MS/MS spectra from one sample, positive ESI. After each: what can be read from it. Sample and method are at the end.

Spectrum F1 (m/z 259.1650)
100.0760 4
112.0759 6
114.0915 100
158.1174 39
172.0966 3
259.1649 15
Ion C12H23N2O4+, likely [M+H]+ of C12H22N2O4; structure open. Retention time: 27 s.
Assigned peaks: 112.0759: C6H10NO+ loss of C6H13NO3; 114.0915: C6H12NO+ loss of C6H11NO3; 158.1174: C8H16NO2+ loss of C4H7NO2; 259.1649: precursor

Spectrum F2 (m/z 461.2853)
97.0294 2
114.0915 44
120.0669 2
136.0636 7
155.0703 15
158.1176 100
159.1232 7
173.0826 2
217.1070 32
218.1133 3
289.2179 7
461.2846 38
No annotation. Retention time: 34 s.

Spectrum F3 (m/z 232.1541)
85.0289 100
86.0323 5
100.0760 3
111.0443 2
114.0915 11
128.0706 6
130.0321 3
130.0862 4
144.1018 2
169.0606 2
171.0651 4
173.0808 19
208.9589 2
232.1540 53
Level 3: CAR 4:0 | C11H21NO4 | [M+H]+. Retention time: 44 s.
Assigned peaks: 85.0289: C4H5O2+ loss of C7H17NO2; 114.0915: C6H12NO+ loss of C5H10O3; 128.0706: C6H10NO2+ loss of C5H12O2; 130.0862: C6H12NO2+ loss of C5H10O2; 173.0808: C8H13O4+ loss of C3H9N; 232.1540: precursor

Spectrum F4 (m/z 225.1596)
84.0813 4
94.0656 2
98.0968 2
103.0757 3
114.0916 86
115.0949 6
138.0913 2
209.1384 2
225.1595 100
Ion C12H21N2O2+, likely [M+H]+ of C12H20N2O2; structure open. Retention time: 68 s.
Assigned peaks: 84.0813: C5H10N+ loss of C7H11NO2; 114.0916: C6H12NO+ loss of C6H9NO; 225.1595: precursor

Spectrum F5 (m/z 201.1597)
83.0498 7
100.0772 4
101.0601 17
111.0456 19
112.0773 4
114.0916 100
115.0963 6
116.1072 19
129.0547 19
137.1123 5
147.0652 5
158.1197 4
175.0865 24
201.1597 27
Ion C10H21N2O2+, likely [M+H]+ of C10H20N2O2; structure open. Retention time: 94 s.
Assigned peaks: 83.0498: C5H7O+ loss of C5H14N2O; 101.0601: C5H9O2+ loss of C5H12N2; 114.0916: C6H12NO+ loss of C4H9NO; 116.1072: C6H14NO+ loss of C4H7NO; 201.1597: precursor

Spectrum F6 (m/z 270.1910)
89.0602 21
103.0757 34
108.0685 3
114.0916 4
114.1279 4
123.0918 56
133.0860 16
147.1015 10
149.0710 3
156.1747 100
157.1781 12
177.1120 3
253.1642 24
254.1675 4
The ion is C11H28NO6+. Retention time: 104 s.
Assigned peaks: 89.0602: C4H9O2+ loss of C7H19NO4; 103.0757: C5H11O2+ loss of C6H17NO4; 133.0860: C6H13O3+ loss of C5H15NO3; 147.1015: C7H15O3+ loss of C4H13NO3; 156.1747: C10H22N+ loss of CH6O6; 253.1642: C11H25O6+ loss of NH3

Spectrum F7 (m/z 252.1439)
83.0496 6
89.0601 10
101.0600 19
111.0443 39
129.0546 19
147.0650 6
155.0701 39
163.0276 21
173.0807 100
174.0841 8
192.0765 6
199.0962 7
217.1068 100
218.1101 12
The ion is C10H22NO6+. Retention time: 111 s.
Assigned peaks: 83.0496: C5H7O+ loss of C5H15NO5; 89.0601: C4H9O2+ loss of C6H13NO4; 101.0600: C5H9O2+ loss of C5H13NO4; 111.0443: C6H7O2+ loss of C4H15NO4; 129.0546: C6H9O3+ loss of C4H13NO3; 147.0650: C6H11O4+ loss of C4H11NO2; 173.0807: C8H13O4+ loss of C2H9NO2; 199.0962: C10H15O4+ loss of 2 H2O + NH3; 217.1068: C10H17O5+ loss of H2O + NH3

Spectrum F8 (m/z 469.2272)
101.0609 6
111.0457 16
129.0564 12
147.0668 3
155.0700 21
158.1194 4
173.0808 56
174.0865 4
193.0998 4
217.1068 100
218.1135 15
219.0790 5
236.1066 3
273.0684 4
The ion is C20H37O12+. Another ion of the same compound would help confirm this. Retention time: 116 s.
Assigned peaks: 101.0609: C5H9O2+; 173.0808: C8H13O4+; 217.1068: C10H17O5+

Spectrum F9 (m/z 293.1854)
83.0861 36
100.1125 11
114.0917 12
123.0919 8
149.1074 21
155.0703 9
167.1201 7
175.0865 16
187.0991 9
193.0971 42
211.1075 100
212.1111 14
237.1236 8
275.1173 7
Ion C16H25N2O3+, likely [M+H]+ of C16H24N2O3; structure open. Retention time: 174 s.
Assigned peaks: 83.0861: C6H11+; 100.1125: C6H14N+ loss of C10H11NO3; 114.0917: C6H12NO+ loss of C10H13NO2; 123.0919: C7H11N2+ loss of C9H14O3; 149.1074: C9H13N2+ loss of C7H12O3; 175.0865: C10H11N2O+ loss of C6H14O2; 193.0971: C10H13N2O2+ loss of C6H12O; 211.1075: C10H15N2O3+ loss of C6H10; 237.1236: C12H17N2O3+ loss of C4H8

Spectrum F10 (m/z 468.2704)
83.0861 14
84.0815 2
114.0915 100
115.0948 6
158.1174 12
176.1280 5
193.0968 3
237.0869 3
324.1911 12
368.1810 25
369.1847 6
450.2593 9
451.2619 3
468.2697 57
Ion C23H38N3O7+, likely [M+H]+ of C23H37N3O7; structure open. Retention time: 183 s.
Assigned peaks: 83.0861: C6H11+; 114.0915: C6H12NO+; 158.1174: C8H16NO2+; 176.1280: C8H18NO3+; 324.1911: C16H26N3O4+ loss of C7H12O3; 368.1810: C17H26N3O6+ loss of C6H12O; 450.2593: C23H36N3O6+ loss of H2O; 468.2697: precursor

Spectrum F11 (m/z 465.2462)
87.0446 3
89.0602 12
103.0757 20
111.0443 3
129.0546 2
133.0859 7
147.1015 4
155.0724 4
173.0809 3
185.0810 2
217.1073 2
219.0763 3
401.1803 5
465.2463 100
Ion C20H42KO9+, likely [M+K]+ of C20H42O9; structure open. Another ion of the same compound would help confirm this. Retention time: 212 s.
Assigned peaks: 87.0446: C4H7O2+; 89.0602: C4H9O2+; 103.0757: C5H11O2+; 111.0443: C6H7O2+; 129.0546: C6H9O3+; 133.0859: C6H13O3+; 147.1015: C7H15O3+; 173.0809: C8H13O4+; 185.0810: C9H13O4+; 217.1073: C10H17O5+; 465.2463: precursor

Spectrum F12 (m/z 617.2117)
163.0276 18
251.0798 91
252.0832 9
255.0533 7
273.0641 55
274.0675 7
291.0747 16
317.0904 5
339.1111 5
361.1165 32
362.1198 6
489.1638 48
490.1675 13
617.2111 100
Unassigned. Retention time: 245 s.

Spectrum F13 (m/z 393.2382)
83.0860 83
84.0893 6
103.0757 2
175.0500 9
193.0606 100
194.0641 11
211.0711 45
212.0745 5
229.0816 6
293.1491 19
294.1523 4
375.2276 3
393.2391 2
Formula C21H32N2O5 ([M+H]+), rings plus double bonds: 7. No structure assigned. Retention time: 251 s.
Assigned peaks: 83.0860: C6H11+; 175.0500: C9H7N2O2+; 193.0606: C9H9N2O3+; 211.0711: C9H11N2O4+ loss of C12H22O; 229.0816: C9H13N2O5+ loss of C12H20; 293.1491: C15H21N2O4+ loss of C6H12O; 393.2391: precursor

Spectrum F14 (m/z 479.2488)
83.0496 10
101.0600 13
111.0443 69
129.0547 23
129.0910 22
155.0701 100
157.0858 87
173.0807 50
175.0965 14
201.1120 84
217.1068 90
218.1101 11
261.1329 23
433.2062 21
Ion C22H39O11+, likely [M+H]+ of C22H38O11; structure open. Retention time: 257 s.
Assigned peaks: 83.0496: C5H7O+; 101.0600: C5H9O2+; 111.0443: C6H7O2+; 129.0547: C6H9O3+; 129.0910: C7H13O2+; 157.0858: C8H13O3+; 173.0807: C8H13O4+; 175.0965: C8H15O4+; 201.1120: C10H17O4+; 217.1068: C10H17O5+; 261.1329: C12H21O6+; 433.2062: C20H33O10+ loss of C2H6O
Ranked candidates for C22H38O11 [M+H]+: 0.07 CCOC(=O)CCCCC(=O)OCCOCCOCCOC(=O)CCCCC(=O)OCCO (in silico); 0.03 CCOC(=O)CCCCC(=O)OCCOCCOC(=O)CCCCC(=O)OCCOCCO (in silico); 0.90 something else

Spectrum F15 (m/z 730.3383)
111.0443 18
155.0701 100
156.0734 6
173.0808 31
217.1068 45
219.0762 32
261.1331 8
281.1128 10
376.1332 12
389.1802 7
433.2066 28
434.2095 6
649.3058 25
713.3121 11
Formula C38H44FN7O7 ([M+H]+), rings plus double bonds: 20. No structure assigned. Retention time: 293 s.
Assigned peaks: 111.0443: C6H7O2+; 219.0762: C11H11N2O3+; 713.3121: C38H42FN6O7+ loss of NH3

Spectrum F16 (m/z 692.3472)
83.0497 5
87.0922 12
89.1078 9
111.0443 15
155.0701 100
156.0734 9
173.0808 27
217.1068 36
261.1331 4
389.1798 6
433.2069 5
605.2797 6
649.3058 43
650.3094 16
The ion is C32H54NO15+. Another ion of the same compound would help confirm this. Retention time: 294 s.
Assigned peaks: 83.0497: C5H7O+; 111.0443: C6H7O2+; 173.0808: C8H13O4+; 217.1068: C10H17O5+; 261.1331: C12H21O6+; 389.1798: C18H29O9+; 433.2069: C20H33O10+; 605.2797: C28H45O14+ loss of C4H9NO; 649.3058: C30H49O15+ loss of C2H5N

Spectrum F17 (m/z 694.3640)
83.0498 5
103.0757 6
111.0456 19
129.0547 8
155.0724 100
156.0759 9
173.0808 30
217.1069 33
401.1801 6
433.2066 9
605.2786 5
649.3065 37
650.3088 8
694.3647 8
Ion C38H45FN9O3+; neutral C38H44FN9O3, RDBE 21; structure open. Retention time: 307 s.
Assigned peaks: 83.0498: C5H7O+; 103.0757: C5H11O2+; 111.0456: C3H8FO3+; 129.0547: C6H9O3+; 217.1069: C9H11N7+•; 605.2786: C34H34FN8O2+ loss of C4H11NO; 649.3065: C36H38FN8O3+ loss of C2H7N; 694.3647: precursor

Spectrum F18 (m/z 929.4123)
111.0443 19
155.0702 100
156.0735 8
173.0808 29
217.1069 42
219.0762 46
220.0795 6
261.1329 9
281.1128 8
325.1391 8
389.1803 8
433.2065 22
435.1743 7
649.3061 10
No confident match or formula. Retention time: 323 s.

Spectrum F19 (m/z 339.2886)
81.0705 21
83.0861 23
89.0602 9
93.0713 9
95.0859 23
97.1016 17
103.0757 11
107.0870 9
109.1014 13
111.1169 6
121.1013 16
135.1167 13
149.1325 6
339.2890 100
The ion is C21H39O3+. May be an in-source fragment. Retention time: 361 s.
Assigned peaks: 81.0705: C6H9+; 83.0861: C6H11+; 95.0859: C7H11+; 97.1016: C7H13+; 103.0757: C5H11O2+; 109.1014: C8H13+; 111.1169: C8H15+; 121.1013: C9H13+; 135.1167: C10H15+; 149.1325: C11H17+ loss of C10H22O3; 339.2890: precursor

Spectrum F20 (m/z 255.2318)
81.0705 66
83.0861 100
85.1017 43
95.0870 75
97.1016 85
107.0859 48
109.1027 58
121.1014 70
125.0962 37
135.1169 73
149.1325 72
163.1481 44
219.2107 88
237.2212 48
The ion is C16H31O2+. Retention time: 364 s.
Assigned peaks: 81.0705: C6H9+ loss of C10H22O2; 83.0861: C6H11+ loss of C10H20O2; 85.1017: C6H13+ loss of C10H18O2; 97.1016: C7H13+ loss of C9H18O2; 107.0859: C8H11+ loss of C8H20O2; 121.1014: C9H13+ loss of C7H18O2; 125.0962: C8H13O+ loss of C8H18O; 135.1169: C10H15+ loss of C6H16O2; 219.2107: C16H27+ loss of 2 H2O; 237.2212: C16H29O+ loss of H2O

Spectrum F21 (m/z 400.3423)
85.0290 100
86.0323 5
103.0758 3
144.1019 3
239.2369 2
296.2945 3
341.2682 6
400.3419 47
The ion is C23H46NO4+. Retention time: 386 s.
Assigned peaks: 85.0290: C4H5O2+; 341.2682: C20H37O4+ loss of C3H9N; 400.3419: precursor

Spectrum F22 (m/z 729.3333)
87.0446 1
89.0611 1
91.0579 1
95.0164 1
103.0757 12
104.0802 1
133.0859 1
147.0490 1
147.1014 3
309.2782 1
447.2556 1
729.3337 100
Level 4: C38H45FN8O4S | [M+H]+. Retention time: 559 s.
Assigned peaks: 87.0446: C4H7O2+; 91.0579: C4H11S+; 95.0164: C2H7O2S+; 103.0757: C5H11O2+; 147.1014: C7H15O3+; 729.3337: precursor

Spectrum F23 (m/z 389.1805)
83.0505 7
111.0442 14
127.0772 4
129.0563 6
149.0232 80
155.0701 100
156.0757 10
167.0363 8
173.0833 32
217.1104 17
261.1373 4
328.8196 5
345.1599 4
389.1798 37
The ion is C18H29O9+. Another ion of the same compound would help confirm this. Retention time: 664 s.
Assigned peaks: 111.0442: C6H7O2+; 149.0232: C8H5O3+; 389.1798: precursor

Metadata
Source: Homo sapiens
Instrument: Q Exactive
Study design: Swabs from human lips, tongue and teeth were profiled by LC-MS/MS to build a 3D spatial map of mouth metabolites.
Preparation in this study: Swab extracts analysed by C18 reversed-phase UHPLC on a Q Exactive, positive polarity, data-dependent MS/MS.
Method: C18 RP-UHPLC, Q Exactive, positive mode
Material: mouth swab
Project: 3DMouth - A spatial analysis of the human mouth metabolites
